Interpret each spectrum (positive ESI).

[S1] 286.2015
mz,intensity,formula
60.081,12,C3H10N+
69.070,6,C5H9+
85.029,100,C4H5O2+
91.891,10,
97.101,9,C7H13+
106.065,9,C7H8N+
111.117,4,C8H15+
227.128,9,C12H19O4+ (loss of C3H9N)
286.202,41,precursor
Result: Level 3: CAR 8:1 | C15H27NO4 | [M+H]+. RT = 170 s

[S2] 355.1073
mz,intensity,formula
90.977,11,
91.893,6,
156.012,5,C6H6NO2S+
200.082,7,C11H10N3O+
220.935,9,
229.072,4,C11H9N4O2+
243.088,13,C12H11N4O2+
244.096,18,C12H12N4O2+•
257.104,13,C13H13N4O2+ (loss of CH6O3S)
259.119,92,C13H15N4O2+ (loss of CH4O3S)
260.123,12,
305.070,100,C13H13N4O3S+ (loss of CH6O2)
306.074,10,
323.081,6,C13H15N4O4S+ (loss of CH4O)
Result: Ion C14H19N4O5S+, likely [M+H]+ of C14H18N4O5S; structure open. (p = 0.96). RT = 213 s

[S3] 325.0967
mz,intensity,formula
52.980,4,
54.046,5,
65.907,5,
85.028,7,C4H5O2+
92.050,12,C6H6N+
108.044,45,C6H6NO+
127.039,5,C6H7O3+
130.092,6,
142.061,40,C5H8N3O2+
149.839,5,
151.945,5,
156.012,97,C6H6NO2S+
157.015,8,
167.088,5,C10H15S+
170.093,49,C7H12N3O2+
218.923,6,
230.965,6,
231.088,7,C11H11N4O2+ (loss of C2H6O2S)
278.106,5,
283.331,6,
297.065,21,C11H13N4O4S+ (loss of C2H4)
325.097,100,precursor
Result: Ion C13H17N4O4S+, likely [M+H]+ of C13H16N4O4S; structure open. Class: Benzene and substituted derivatives. (p = 0.97). RT = 213 s.
Ranked candidates for C13H16N4O4S [M+H]+: 9% CCOc1nc(NS(=O)(=O)c2ccc(N)cc2)cc(OC)n1 (in silico); 5% CCOc1cc(NS(=O)(=O)c2ccc(N)cc2)nc(OC)n1 (in silico); 3% CCOc1cc(OC)nc(NS(=O)(=O)c2ccc(N)cc2)n1 (in silico); 83% other

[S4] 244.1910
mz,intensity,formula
81.070,10,C6H9+
83.086,9,C6H11+
93.070,4,C7H9+
95.086,8,C7H11+
97.101,6,C7H13+
107.086,7,C8H11+
121.101,7,C9H13+
163.148,16,C12H19+ (loss of CH7NO3)
173.133,5,C13H17+ (loss of H9NO3)
180.175,32,C12H22N+ (loss of CH2O2 + H2O)
181.159,6,C12H21O+ (loss of CH5NO2)
181.178,5,
198.185,5,C12H24NO+ (loss of CH2O2)
208.170,16,C13H22NO+ (loss of 2 H2O)
226.180,100,C13H24NO2+ (loss of H2O)
226.217,4,
227.184,15,
Result: Ion C13H26NO3+, likely [M+H]+ of C13H25NO3; structure open. Class: Fatty Acyls. (p = 0.98). RT = 218 s.
Ranked candidates for C13H25NO3 [M+H]+: 21% 13-amino-13-oxotridecanoic acid, NC(=O)CCCCCCCCCCCC(=O)O (in silico); 79% other

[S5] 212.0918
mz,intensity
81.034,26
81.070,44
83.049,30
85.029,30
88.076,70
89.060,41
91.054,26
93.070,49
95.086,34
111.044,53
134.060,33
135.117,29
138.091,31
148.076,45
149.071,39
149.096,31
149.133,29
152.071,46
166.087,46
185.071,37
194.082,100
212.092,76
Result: No confident match or formula. RT = 59 s

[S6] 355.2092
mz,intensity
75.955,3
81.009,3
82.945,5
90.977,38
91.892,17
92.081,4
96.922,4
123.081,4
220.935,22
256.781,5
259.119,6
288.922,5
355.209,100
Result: Unknown. RT = 208 s

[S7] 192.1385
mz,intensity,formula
58.066,8,C3H8N+
59.050,11,C3H7O+
73.029,7,
91.893,10,
93.070,5,C7H9+ (loss of C5H9NO)
100.076,9,C5H10NO+ (loss of C7H8)
107.085,5,C8H11+ (loss of C4H7NO)
109.065,4,C7H9O+ (loss of C5H9N)
110.009,4,
119.049,100,C8H7O+ (loss of C4H11N)
120.052,10,
122.060,5,C7H8NO+ (loss of C5H10)
128.019,24,
129.020,5,
135.044,18,
135.117,5,C10H15+ (loss of C2H3NO)
175.087,6,
176.070,6,
192.138,97,precursor
Result: Ion formula C12H18NO+; adduct and structure open. Class: Benzene and substituted derivatives. (p = 1.00). RT = 226 s

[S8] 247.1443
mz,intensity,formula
60.081,60,C3H10N+ protonated trimethylamine
144.081,7,C10H10N+
146.060,48,C9H8NO+
147.063,5,
188.071,100,C11H10NO2+ (loss of C3H9N)
189.074,13,
247.144,4,precursor
Result: Neutral formula C14H18N2O2 ([M+H]+); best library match Hypaphorine, SMILES C[N+](C)(C)C(Cc1c[nH]c2ccccc12)C(=O)[O-]. (Organic acids and derivatives > Carboxylic acids and derivatives). RT = 67 s

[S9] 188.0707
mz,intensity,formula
57.034,16,C3H5O+
67.055,9,C5H7+
69.034,13,C4H5O+
81.034,37,C5H5O+
81.070,21,
85.029,13,C4H5O2+
93.070,11,
94.065,18,
97.101,11,
107.085,13,
109.065,19,
111.080,11,
117.055,20,
118.065,21,C8H8N+ (loss of C3H2O2)
125.096,19,
144.081,18,C10H10N+ (loss of CO2)
146.060,100,C9H8NO+ (loss of C2H2O)
153.091,11,
160.076,9,C10H10NO+ (loss of CO)
162.055,57,C9H8NO2+ (loss of C2H2)
170.060,14,C11H8NO+ (loss of H2O)
188.071,41,precursor
Result: Ion formula C11H10NO2+; adduct and structure open. (p = 1.00). RT = 70 s

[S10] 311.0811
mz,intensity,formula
68.050,3,
92.050,14,C6H6N+
108.044,35,C6H6NO+
155.069,6,
156.011,70,C6H6NO2S+
156.077,80,C6H10N3O2+
157.015,4,
157.080,5,
218.023,12,C6H8N3O4S+ (loss of C6H7N)
245.103,20,C12H13N4O2+ (loss of H2O2S)
311.081,100,precursor
Result: Level 2: Sulfadimethoxine | C12H14N4O4S | [M+H]+ | COc1cc(NS(=O)(=O)c2ccc(N)cc2)nc(OC)n1 The spectrum does not separate it from Sulfadoxine (COc1ncnc(NS(=O)(=O)c2ccc(N)cc2)c1OC). RT = 188 s

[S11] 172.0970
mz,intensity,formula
67.055,28,C5H7+
69.070,11,C5H9+
72.081,14,C4H10N+
81.070,12,C6H9+ (loss of C2H5NO3)
84.960,63,
98.060,11,C5H8NO+ (loss of C3H6O2)
98.984,11,
100.112,100,C6H14N+ (loss of C2O3)
101.116,10,
109.101,33,
111.044,14,C6H7O2+ (loss of C2H7NO)
126.055,41,C6H8NO2+ (loss of C2H6O)
127.039,24,C6H7O3+ (loss of C2H7N)
128.143,19,
130.966,31,
131.930,15,
138.055,23,C7H8NO2+ (loss of CH6O)
144.066,16,C6H10NO3+ (loss of C2H4)
148.977,24,
149.941,18,
149.961,12,
172.097,22,precursor
Result: Ion formula C8H14NO3+; adduct and structure open. (p = 0.97). RT = 96 s

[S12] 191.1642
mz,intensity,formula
57.070,17,C4H9+
59.050,100,C3H7O+
73.029,41,C3H5O2+
128.019,12,
173.071,4,
Result: Ion C10H23O3+, likely [M+H]+ of C10H22O3; structure open. (p = 0.96). RT = 205 s.
Ranked candidates for C10H22O3 [M+H]+: 22% 1-(1-butoxypropan-2-yloxy)propan-2-ol, CCCCOCC(C)OCC(C)O; 6% 2-(2-butoxypropoxy)propan-1-ol, CCCCOC(C)COC(C)CO; 4% 3-(3-butoxypropoxy)propan-1-ol, CCCCOCCCOCCCO (in silico); 68% other

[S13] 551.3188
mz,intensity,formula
70.065,100,C4H8N+
86.097,16,C5H12N+
98.060,8,C5H8NO+
115.087,8,C5H11N2O+
126.055,8,C6H8NO2+
183.149,29,C10H19N2O+
195.113,4,C10H15N2O2+
198.124,7,C9H16N3O2+
211.144,14,C11H19N2O2+
226.119,33,C10H16N3O3+
227.103,5,C10H15N2O4+
341.183,5,C15H25N4O5+
438.235,6,C20H32N5O6+
Result: Ion C26H43N6O7+, likely [M+H]+ of C26H42N6O7; structure open. (p = 0.99). RT = 74 s

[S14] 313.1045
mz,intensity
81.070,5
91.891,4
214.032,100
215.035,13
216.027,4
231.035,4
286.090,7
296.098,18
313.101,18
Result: No confident match or formula. RT = 232 s

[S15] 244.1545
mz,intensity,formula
60.081,4,C3H10N+
83.049,8,C5H7O+
85.029,100,C4H5O2+
86.032,7,
95.086,6,
98.000,4,
101.060,5,C5H9O2+
102.091,7,
185.081,33,C9H13O4+ (loss of C3H9N)
198.085,5,
244.154,29,precursor
Result: C12H22NO4, seen as [M]+: CAR 5:1. The chain is known only by its carbons and double bonds. (acylcarnitine). RT = 62 s

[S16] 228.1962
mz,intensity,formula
55.055,16,C4H7+
67.055,35,C5H7+
69.070,20,C5H9+
81.070,45,C6H9+
83.086,47,C6H11+
93.070,14,C7H9+
95.086,100,C7H11+
97.065,10,C6H9O+
97.101,30,C7H13+
109.101,68,C8H13+
111.080,12,C7H11O+
119.086,18,C9H11+
133.101,24,C10H13+ (loss of C3H13NO2)
147.117,17,C11H15+ (loss of C2H11NO2)
149.133,10,C11H17+ (loss of C2H9NO2)
151.148,12,C11H19+ (loss of C2H7NO2)
160.077,13,
175.148,61,C13H19+ (loss of 2 H2O + NH3)
176.152,15,
193.159,25,C13H21O+ (loss of H2O + NH3)
211.169,11,C13H23O2+ (loss of NH3)
228.196,13,precursor
Result: Ion formula C13H26NO2+; adduct and structure open. Class: Fatty Acyls. (p = 1.00). RT = 232 s

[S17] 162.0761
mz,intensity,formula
57.034,18,C3H5O+
60.045,16,C2H6NO+
61.029,27,C2H5O2+
69.034,68,C4H5O+ (loss of C2H7NO3)
73.029,36,C3H5O2+ (loss of C3H7NO2)
74.060,55,C3H8NO+ (loss of C3H4O3)
84.960,35,
85.029,72,C4H5O2+ (loss of C2H7NO2)
91.039,20,C3H7O3+ (loss of C3H5NO)
96.044,19,C5H6NO+ (loss of CH6O3)
97.028,25,C5H5O2+ (loss of CH7NO2)
99.044,47,C5H7O2+ (loss of CH5NO2)
101.060,41,C5H9O2+ (loss of CH3NO2)
103.039,16,C4H7O3+ (loss of C2H5NO)
116.071,90,C5H10NO2+ (loss of CH2O2)
117.055,100,C5H9O3+ (loss of CH3NO)
126.055,13,C6H8NO2+ (loss of 2 H2O)
129.055,22,
134.060,13,
134.081,50,C5H12NO3+ (loss of CO)
144.065,56,C6H10NO3+ (loss of H2O)
162.076,41,precursor
Result: Best formula C6H11NO4 as [M+H]+; not identified further. RT = 79 s

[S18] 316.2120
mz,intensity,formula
62.060,6,C2H8NO+
81.070,6,C6H9+
102.091,100,C5H12NO+
103.095,6,
115.039,4,C5H7O3+
123.117,20,C9H15+
316.212,43,precursor
Result: Ion C16H30NO5+, likely [M+H]+ of C16H29NO5; structure open. Class: Fatty Acyls. (p = 0.92). RT = 74 s.
Ranked candidates for C16H29NO5 [M+H]+: 11% COC(=O)CCC(=O)OCCN1C(C)(C)CC(O)CC1(C)C; 3% CC1(C)CC(OC(=O)CCCC(=O)O)CC(C)(C)N1CCO (in silico); 3% COC(=O)CCC(=O)OC1CC(C)(C)N(CCO)C(C)(C)C1 (in silico); 83% other

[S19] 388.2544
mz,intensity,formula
56.997,5,C2HO2+
57.042,5,
87.044,11,C4H7O2+
89.060,100,C4H9O2+
90.063,7,
125.896,6,
133.086,72,C6H13O3+
164.155,6,
169.071,6,C5H13O6+
177.112,13,C8H17O4+
269.903,7,
273.078,6,
285.123,6,
303.742,6,
371.227,8,C16H35O9+ (loss of NH3)
Result: Octaethylene glycol, OCCOCCOCCOCCOCCOCCOCCOCCO or a close isomer (C16H34O9, [M+NH4]+). Class: Organooxygen compounds. (p = 0.90). RT = 135 s.
Ranked candidates for C16H34O9 [M+NH4]+: 48% Octaethylene glycol, OCCOCCOCCOCCOCCOCCOCCOCCO; 52% other

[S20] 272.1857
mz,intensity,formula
58.066,95,C3H8N+
81.070,9,C6H9+
84.081,6,C5H10N+
115.039,6,C5H7O3+
123.117,26,C9H15+
140.143,6,C9H18N+
272.186,100,precursor
Result: Ion C14H26NO4+, likely [M+H]+ of C14H25NO4; structure open. Class: Fatty Acyls. (p = 0.97). RT = 75 s.
Ranked candidates for C14H25NO4 [M+H]+: 25% COC(=O)CCC(=O)OC1CC(C)(C)NC(C)(C)C1; 23% CC1(C)CC(OC(=O)CCCC(=O)O)CC(C)(C)N1; 4% CC(CC(=O)OC1CC(C)(C)NC(C)(C)C1)C(=O)O; 48% other

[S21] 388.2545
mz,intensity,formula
89.060,100,C4H9O2+
90.063,5,
133.086,64,C6H13O3+
177.112,14,C8H17O4+
371.228,17,C16H35O9+ (loss of NH3)
Result: Octaethylene glycol, OCCOCCOCCOCCOCCOCCOCCOCCO or a close isomer (C16H34O9, [M+NH4]+). Class: Organooxygen compounds. (p = 0.91). RT = 74 s.
Ranked candidates for C16H34O9 [M+NH4]+: 44% Octaethylene glycol, OCCOCCOCCOCCOCCOCCOCCOCCO; 56% other

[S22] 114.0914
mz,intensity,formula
55.055,11,C4H7+ (loss of C2H5NO)
58.066,6,C3H8N+ (loss of C3H4O)
68.050,3,C4H6N+ (loss of C2H6O)
69.070,9,C5H9+ (loss of CH3NO)
70.065,17,C4H8N+ (loss of C2H4O)
71.029,6,
72.081,70,C4H10N+ (loss of C2H2O)
72.937,7,
74.097,6,
79.055,4,C6H7+ (loss of H2O + NH3)
85.076,5,
86.060,7,C4H8NO+ (loss of C2H4)
96.044,5,
96.081,30,C6H10N+ (loss of H2O)
98.097,5,
114.091,100,precursor
Result: Ion formula C6H12NO+; adduct and structure open. (p = 1.00). RT = 177 s

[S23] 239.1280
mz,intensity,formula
57.034,7,C3H5O+
59.050,73,C3H7O+
96.081,4,
100.112,6,
105.034,100,C7H5O+
123.081,7,C8H11O+
133.086,4,C6H13O3+
135.044,4,C8H7O2+
146.060,7,
151.098,4,
163.076,84,C10H11O2+ (loss of C3H8O2)
164.079,12,
178.086,5,
181.049,5,C9H9O4+ (loss of C4H10)
Result: Ion C13H19O4+, likely [M+H]+ of C13H18O4; structure open. Class: Benzene and substituted derivatives. (p = 0.96). RT = 223 s.
Ranked candidates for C13H18O4 [M+H]+: 5% 1-(1-hydroxypropan-2-yloxy)propan-2-yl benzoate, CC(CO)OCC(C)OC(=O)c1ccccc1; 4% 3-(3-hydroxypropoxy)propyl benzoate, O=C(OCCCOCCCO)c1ccccc1; 3% 1-(2-hydroxypropoxy)propan-2-yl benzoate, CC(O)COCC(C)OC(=O)c1ccccc1; 88% other

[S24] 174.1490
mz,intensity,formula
57.070,14,C4H9+
71.049,13,C4H7O+
72.081,97,C4H10N+
80.050,46,C5H6N+ (loss of C4H14O2)
81.034,15,C5H5O+ (loss of C4H15NO)
81.070,13,C6H9+ (loss of C3H11NO2)
93.070,14,C7H9+ (loss of C2H11NO2)
97.065,17,C6H9O+ (loss of C3H11NO)
100.112,25,C6H14N+ (loss of C3H6O2)
108.044,17,
109.101,16,C8H13+ (loss of CH7NO2)
111.044,12,
111.081,16,C7H11O+ (loss of C2H9NO)
125.002,16,
126.055,15,
128.143,14,C8H18N+ (loss of CH2O2)
129.091,100,C7H13O2+ (loss of C2H7N)
133.927,12,
138.055,15,
139.075,23,
157.086,13,
174.149,34,precursor
Result: Ion C9H20NO2+, likely [M+H]+ of C9H19NO2; structure open. (p = 0.93). RT = 58 s

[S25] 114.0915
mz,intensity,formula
55.055,9,C4H7+ (loss of C2H5NO)
56.050,3,C3H6N+ (loss of C3H6O)
58.066,7,C3H8N+ (loss of C3H4O)
67.055,4,C5H7+ (loss of CH5NO)
68.050,3,C4H6N+ (loss of C2H6O)
69.070,7,C5H9+ (loss of CH3NO)
70.065,26,C4H8N+ (loss of C2H4O)
71.029,10,
72.028,3,
72.045,3,C3H6NO+ (loss of C3H6)
72.081,75,C4H10N+ (loss of C2H2O)
72.937,8,
74.097,11,
79.054,5,C6H7+ (loss of H2O + NH3)
85.076,7,
86.060,8,C4H8NO+ (loss of C2H4)
90.948,4,
96.044,4,
96.081,32,C6H10N+ (loss of H2O)
97.065,6,C6H9O+ (loss of NH3)
98.097,4,
114.091,100,precursor
Result: Ion formula C6H12NO+; adduct and structure open. (p = 1.00). RT = 200 s

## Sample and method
Source: Homo sapiens
MS platform: Q Exactive
Study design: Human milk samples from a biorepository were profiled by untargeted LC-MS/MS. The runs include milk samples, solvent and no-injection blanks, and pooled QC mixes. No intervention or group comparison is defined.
Run details: material: human milk
